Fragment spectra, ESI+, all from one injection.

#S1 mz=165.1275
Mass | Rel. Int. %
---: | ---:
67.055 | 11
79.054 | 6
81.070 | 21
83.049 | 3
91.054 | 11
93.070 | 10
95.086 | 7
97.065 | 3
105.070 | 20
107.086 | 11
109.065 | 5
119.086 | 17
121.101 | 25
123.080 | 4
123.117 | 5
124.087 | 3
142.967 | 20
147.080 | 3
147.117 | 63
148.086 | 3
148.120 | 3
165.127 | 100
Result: The ion is C11H17O+. Likely class: Organooxygen compounds. (p = 1.00). tR 263 s.
Peak assignments: 67.055 = C5H7+; 79.054 = C6H7+; 81.070 = C6H9+; 83.049 = C5H7O+; 91.054 = C7H7+; 93.070 = C7H9+; 95.086 = C7H11+; 97.065 = C6H9O+; 105.070 = C8H9+; 107.086 = C8H11+; 109.065 = C7H9O+; 119.086 = C9H11+; 121.101 = C9H13+; 123.080 = C8H11O+; 123.117 = C9H15+; 147.117 = C11H15+; 165.127 = precursor

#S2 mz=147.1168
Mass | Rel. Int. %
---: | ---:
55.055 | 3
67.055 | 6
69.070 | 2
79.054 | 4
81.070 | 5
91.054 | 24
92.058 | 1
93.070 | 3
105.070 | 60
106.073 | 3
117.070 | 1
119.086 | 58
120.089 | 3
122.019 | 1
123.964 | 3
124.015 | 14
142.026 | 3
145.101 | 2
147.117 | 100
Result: The ion is C11H15+. (p = 1.00) Co-elutes with S1, which gives this ion as a fragment: possibly formed in the source. tR 264 s.
Peak assignments: 55.055 = C4H7+; 67.055 = C5H7+; 69.070 = C5H9+; 79.054 = C6H7+; 81.070 = C6H9+; 91.054 = C7H7+; 93.070 = C7H9+; 105.070 = C8H9+; 119.086 = C9H11+; 147.117 = precursor

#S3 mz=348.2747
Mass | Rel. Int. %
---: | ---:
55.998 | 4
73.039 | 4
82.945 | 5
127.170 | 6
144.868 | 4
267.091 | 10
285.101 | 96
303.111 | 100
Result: Unassigned. tR 265 s.

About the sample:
Instrument: Q Exactive
Preparation in this study: Bile acid standards analysed by reverse-phase C18 UHPLC on a Thermo Q Exactive in positive electrospray mode with MS/MS; sulfadimethoxine internal standard.
Study design: Reference standards of bile acids and related lipids were analysed by LC-MS/MS to build a spectral library. Runs are individual standards, standard mixes, blanks and washes, so no biological comparison is designed.
Run details: run type: standard; method: C18 reverse phase, positive ESI, Q Exactive
Data set: ONR Primary Bile acids
